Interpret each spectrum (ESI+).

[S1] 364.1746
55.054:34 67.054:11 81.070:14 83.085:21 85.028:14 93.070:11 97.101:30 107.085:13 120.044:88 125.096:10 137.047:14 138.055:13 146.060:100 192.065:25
Peaks explained: 146.060 C9H8NO+, 120.044 C7H6NO+, 97.101 C7H13+, 55.054 C4H7+. Composition C19H26NO6+; not identified further. (p = 0.97). Retention 5.7 min.

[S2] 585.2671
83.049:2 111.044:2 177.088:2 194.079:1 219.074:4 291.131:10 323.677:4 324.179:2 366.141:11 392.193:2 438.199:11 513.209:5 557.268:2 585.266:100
Main product ions: 438.199 C22H29N3NaO5+, 366.141 C18H21N3NaO4+, 291.131 C13H20N2NaO4+. Ion C31H38N4NaO6+, likely [M+Na]+ of C31H38N4O6; structure open. (p = 0.94). Retention 5.7 min.

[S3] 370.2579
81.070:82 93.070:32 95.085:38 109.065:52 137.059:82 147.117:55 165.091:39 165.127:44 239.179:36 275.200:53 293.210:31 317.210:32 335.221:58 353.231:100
Ion C20H36NO5+, likely [M+NH4]+ of C20H32O5; structure open. (p = 0.92). Retention 6.0 min.

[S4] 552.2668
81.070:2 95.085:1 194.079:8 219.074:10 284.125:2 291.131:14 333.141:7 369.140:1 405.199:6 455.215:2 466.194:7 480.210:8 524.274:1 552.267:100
Assigned ions: 480.210 C24H31N3NaO6+, 291.131 C13H20N2NaO4+, 219.074 C9H12N2NaO3+, 194.079 C8H13NNaO3+. Ion C28H39N3NaO7+, likely [M+Na]+ of C28H39N3O7; structure open. (p = 0.99). Retention 6.1 min.

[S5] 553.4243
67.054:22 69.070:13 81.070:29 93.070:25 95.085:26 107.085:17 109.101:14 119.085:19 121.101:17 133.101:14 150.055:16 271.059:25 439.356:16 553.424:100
Fragments: 119.085 C9H11+, 107.085 C8H11+, 95.085 C7H11+, 93.070 C7H9+, 81.070 C6H9+, 67.054 C5H7+. Composition C36H57O4+; not identified further. (p = 0.98). Retention 6.1 min.

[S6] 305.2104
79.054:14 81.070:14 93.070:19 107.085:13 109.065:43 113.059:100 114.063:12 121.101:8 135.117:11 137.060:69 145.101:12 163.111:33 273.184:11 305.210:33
Main product ions: 137.060 C8H9O2+, 113.059 C6H9O2+, 109.065 C7H9O+. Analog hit: Nandrolone | CC12CCC3C4CCC(=O)C=C4CCC3C1CCC2O | [M+H]+ | delta +30.0106 | +CH2O. Formula C19H28O3, [M+H]+. The formula is firmer than the structure. Retention 6.2 min.

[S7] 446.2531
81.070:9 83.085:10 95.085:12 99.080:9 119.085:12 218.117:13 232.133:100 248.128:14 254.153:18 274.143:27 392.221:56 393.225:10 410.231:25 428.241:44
Assigned ions: 428.241 C25H34NO5+, 392.221 C25H30NO3+, 274.143 C16H20NO3+, 232.133 C14H18NO2+. Composition C25H36NO6+; not identified further. (p = 0.96). Retention 6.3 min.

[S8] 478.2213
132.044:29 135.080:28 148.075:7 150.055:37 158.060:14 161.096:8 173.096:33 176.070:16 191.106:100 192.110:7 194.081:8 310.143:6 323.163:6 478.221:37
Fragment formulas: 191.106 C12H15O2+, 176.070 C10H10NO2+, 173.096 C12H13O+, 150.055 C8H8NO2+, 135.080 C9H11O+, 132.044 C8H6NO+. Ion C28H32NO6+, likely [M+H]+ of C28H31NO6; structure open. Class: Benzene and substituted derivatives. (p = 0.92). Retention 6.4 min.
Possible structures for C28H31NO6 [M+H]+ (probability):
- CC(C)(c1ccc(OCC(O)CNc2ccccc2C(=O)O)cc1)c1ccc(OCC2CO2)cc1 (in silico) 0.22
- something else 0.78

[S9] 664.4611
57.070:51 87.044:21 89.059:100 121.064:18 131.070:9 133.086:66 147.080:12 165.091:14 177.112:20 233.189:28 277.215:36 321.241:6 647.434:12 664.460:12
Main product ions: 277.215 C18H29O2+, 233.189 C16H25O+, 133.086 C6H13O3+, 89.059 C4H9O2+, 87.044 C4H7O2+, 57.070 C4H9+. Composition C34H66NO11+; not identified further. (p = 1.00). Retention 6.6 min.

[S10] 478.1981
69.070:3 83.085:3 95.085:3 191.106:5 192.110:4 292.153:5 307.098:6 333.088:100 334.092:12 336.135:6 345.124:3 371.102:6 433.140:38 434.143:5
Not annotated. Retention 6.7 min.

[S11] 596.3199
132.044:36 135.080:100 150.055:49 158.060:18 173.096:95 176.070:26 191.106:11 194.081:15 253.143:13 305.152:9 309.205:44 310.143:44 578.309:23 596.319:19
Fragment formulas: 173.096 C12H13O+, 135.080 C9H11O+. Ion C34H46NO8+, likely [M+H]+ of C34H45NO8; structure open. (p = 0.99). Retention 6.8 min.

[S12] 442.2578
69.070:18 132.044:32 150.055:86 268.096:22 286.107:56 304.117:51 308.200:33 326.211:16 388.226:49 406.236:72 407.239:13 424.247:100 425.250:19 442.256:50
Fragment formulas: 424.247 C26H34NO4+, 406.236 C26H32NO3+, 388.226 C26H30NO2+, 304.117 C16H18NO5+, 286.107 C16H16NO4+, 150.055 C8H8NO2+. Composition C26H36NO5+; not identified further. (p = 0.98). Retention 7.0 min.

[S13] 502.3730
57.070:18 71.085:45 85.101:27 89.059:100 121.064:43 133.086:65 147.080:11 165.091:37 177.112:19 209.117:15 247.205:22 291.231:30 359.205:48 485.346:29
Peaks explained: 359.205 C18H31O7+, 165.091 C10H13O2+, 121.064 C8H9O+, 71.085 C5H11+. Composition C27H52NO7+; not identified further. Class: Benzene and substituted derivatives. (p = 1.00). Retention 7.1 min.

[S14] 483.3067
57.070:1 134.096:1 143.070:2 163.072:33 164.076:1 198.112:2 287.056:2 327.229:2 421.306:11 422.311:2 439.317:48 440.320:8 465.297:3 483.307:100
Assigned ions: 439.317 C27H44NaO3+, 421.306 C27H42NaO2+, 163.072 C8H12NaO2+. Ion C28H44NaO5+, likely [M+Na]+ of C28H44O5; structure open. (p = 0.95). Retention 7.1 min.

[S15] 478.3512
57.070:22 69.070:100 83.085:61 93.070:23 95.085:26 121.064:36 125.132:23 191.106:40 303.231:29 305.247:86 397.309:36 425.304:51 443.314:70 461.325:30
Peaks explained: 443.314 C28H43O4+, 305.247 C20H33O2+, 83.085 C6H11+, 69.070 C5H9+. Composition C28H48NO5+; not identified further. (p = 1.00). Retention 7.1 min.

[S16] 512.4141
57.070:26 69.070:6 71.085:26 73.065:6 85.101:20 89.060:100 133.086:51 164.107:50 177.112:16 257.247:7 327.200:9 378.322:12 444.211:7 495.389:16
Assigned ions: 164.107 C10H14NO+, 133.086 C6H13O3+, 89.060 C4H9O2+. Composition C26H58NO8+; not identified further. Class: Organooxygen compounds. (p = 1.00). Retention 7.3 min.

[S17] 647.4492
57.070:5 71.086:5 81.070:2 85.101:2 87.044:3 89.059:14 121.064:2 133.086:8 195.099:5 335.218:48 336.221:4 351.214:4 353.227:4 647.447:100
Peaks explained: 335.218 C18H32NaO4+, 195.099 C9H16NaO3+, 71.086 C5H11+. Composition C36H64NaO8+; not identified further. (p = 0.93). Retention 7.3 min.

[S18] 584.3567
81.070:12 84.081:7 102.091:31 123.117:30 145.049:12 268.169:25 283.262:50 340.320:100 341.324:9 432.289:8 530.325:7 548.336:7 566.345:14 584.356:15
Assigned ions: 566.345 C34H48NO6+, 340.320 C21H42NO2+, 283.262 C18H35O2+, 268.169 C18H22NO+, 123.117 C9H15+, 102.091 C5H12NO+. Tentative composition C34H50NO7+. (p = 0.78). Retention 7.4 min.

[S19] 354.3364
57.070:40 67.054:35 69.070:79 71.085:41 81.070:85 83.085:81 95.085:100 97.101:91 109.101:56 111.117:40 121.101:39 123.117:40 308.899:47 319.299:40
Main product ions: 97.101 C7H13+, 95.085 C7H11+. Level 3: related to FA 22:1 amide, with +O (+15.9949 Da). That gives C22H43NO2 ([M+H]+). The link is tentative. Retention 8.1 min.

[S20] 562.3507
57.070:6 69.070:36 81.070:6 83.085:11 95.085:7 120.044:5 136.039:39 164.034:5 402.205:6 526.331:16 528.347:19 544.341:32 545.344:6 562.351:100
Main product ions: 544.341 C35H46NO4+, 526.331 C35H44NO3+, 136.039 C7H6NO2+, 95.085 C7H11+, 83.085 C6H11+, 69.070 C5H9+. Level 4: C35H48NO5+. Retention 8.3 min.

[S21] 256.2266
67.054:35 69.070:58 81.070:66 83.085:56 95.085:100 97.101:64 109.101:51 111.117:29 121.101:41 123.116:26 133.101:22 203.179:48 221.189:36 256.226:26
Assigned ions: 95.085 C7H11+, 81.070 C6H9+. Composition C15H30NO2+; not identified further. (p = 1.00). Retention 8.4 min.

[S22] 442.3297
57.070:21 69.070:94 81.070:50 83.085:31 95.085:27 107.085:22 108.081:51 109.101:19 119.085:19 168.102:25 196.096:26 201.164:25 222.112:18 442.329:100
Assigned ions: 108.081 C7H10N+, 69.070 C5H9+. Composition C28H44NO3+; not identified further. (p = 0.97). Retention 8.8 min.

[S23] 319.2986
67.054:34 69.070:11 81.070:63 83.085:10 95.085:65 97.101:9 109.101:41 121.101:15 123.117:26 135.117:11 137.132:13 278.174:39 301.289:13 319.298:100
Main product ions: 95.085 C7H11+, 81.070 C6H9+. Composition C22H39O+; not identified further. (p = 1.00). Retention 8.8 min.

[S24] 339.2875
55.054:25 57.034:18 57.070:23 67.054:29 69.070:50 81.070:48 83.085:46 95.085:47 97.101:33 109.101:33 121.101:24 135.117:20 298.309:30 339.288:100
Fragments: 95.085 C7H11+, 83.085 C6H11+, 81.070 C6H9+, 69.070 C5H9+. MG 18:1, C21H40O4, [M+H-H2O]+ (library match). Retention 8.8 min.

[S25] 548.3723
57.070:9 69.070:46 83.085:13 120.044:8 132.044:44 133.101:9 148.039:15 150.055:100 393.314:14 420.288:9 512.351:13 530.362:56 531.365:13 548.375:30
Fragments: 530.362 C35H48NO3+, 393.314 C28H41O+, 150.055 C8H8NO2+, 148.039 C8H6NO2+, 132.044 C8H6NO+, 69.070 C5H9+. Tentative composition C35H50NO4+. (p = 0.81). Retention 8.8 min.

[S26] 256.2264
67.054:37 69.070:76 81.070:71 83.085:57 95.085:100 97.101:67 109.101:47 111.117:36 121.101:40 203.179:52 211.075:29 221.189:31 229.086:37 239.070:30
Assigned ions: 203.179 C15H23+, 97.101 C7H13+, 95.085 C7H11+, 83.085 C6H11+, 81.070 C6H9+, 69.070 C5H9+. Composition C15H30NO2+; not identified further. (p = 1.00). Retention 9.0 min.

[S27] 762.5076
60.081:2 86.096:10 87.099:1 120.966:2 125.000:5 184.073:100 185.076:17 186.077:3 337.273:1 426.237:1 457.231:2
Peaks explained: 184.073 C5H15NO4P+, 125.000 C2H6O4P+, 86.096 C5H12N+. The ion is best explained as C43H73NO8P+. Retention 9.1 min.

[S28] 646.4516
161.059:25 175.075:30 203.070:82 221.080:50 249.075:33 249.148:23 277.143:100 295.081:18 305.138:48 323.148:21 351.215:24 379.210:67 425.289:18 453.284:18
Not annotated. Retention 9.2 min.

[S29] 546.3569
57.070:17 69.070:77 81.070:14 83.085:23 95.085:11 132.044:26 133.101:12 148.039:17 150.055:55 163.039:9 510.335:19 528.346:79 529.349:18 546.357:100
Assigned ions: 528.346 C35H46NO3+, 69.070 C5H9+. Precursor ion composition C35H48NO4+; no structure assigned. Retention 9.5 min.

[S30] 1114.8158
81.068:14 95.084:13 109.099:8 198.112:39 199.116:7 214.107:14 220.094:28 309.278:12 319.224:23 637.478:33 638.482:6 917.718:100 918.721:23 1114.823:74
No confident match or formula. Retention 9.9 min.

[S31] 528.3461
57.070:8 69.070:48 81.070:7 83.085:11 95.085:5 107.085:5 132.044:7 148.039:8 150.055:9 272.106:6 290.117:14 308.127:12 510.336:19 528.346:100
Fragment formulas: 510.336 C35H44NO2+, 69.070 C5H9+. Formula only (level 4): ion C35H46NO3+; adduct uncertain. Retention 10.0 min.

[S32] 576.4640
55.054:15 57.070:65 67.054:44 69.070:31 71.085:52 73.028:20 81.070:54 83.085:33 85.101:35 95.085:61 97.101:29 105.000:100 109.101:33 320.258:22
Fragment formulas: 105.000 C3H5O2S+, 57.070 C4H9+. Tentative composition C32H66NO5S+. (p = 0.78). Retention 10.1 min.

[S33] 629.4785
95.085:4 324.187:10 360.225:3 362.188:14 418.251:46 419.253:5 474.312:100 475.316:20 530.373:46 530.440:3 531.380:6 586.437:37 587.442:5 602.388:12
No annotation. Retention 10.7 min.

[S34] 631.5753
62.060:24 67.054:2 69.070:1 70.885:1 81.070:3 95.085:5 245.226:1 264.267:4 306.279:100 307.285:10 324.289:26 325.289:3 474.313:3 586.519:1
Main product ions: 324.289 C20H38NO2+, 306.279 C20H36NO+, 62.060 C2H8NO+. Best formula C40H74N2O3 as [M+H]+; not identified further. Retention 10.8 min.

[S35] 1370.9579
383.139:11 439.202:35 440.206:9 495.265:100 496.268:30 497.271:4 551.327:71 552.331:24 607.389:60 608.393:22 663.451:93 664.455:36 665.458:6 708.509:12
Unassigned. Retention 11.2 min.

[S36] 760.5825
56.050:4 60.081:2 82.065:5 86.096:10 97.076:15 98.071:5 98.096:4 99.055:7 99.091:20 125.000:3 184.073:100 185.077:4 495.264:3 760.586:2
Assigned ions: 184.073 C5H15NO4P+, 86.096 C5H12N+, 82.065 C5H8N+. phosphatidylcholine; PC 34:1; C42H82NO8P; [M+H]+. Sum composition; the individual chains are not resolved. Retention 11.4 min.

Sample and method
Sample origin: Alternaria
Mass spectrometer: Q Exactive
Study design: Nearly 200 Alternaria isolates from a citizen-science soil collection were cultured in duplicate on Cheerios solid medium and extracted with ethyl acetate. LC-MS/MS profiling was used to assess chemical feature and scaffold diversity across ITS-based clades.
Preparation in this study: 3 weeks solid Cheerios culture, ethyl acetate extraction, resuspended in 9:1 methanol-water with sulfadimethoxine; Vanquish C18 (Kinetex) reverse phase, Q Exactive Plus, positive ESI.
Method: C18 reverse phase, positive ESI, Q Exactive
Material: fungal culture extract
Time: 3 weeks
Extract: ethyl acetate
Data set: Chemical and Genetic Fungal Diversity
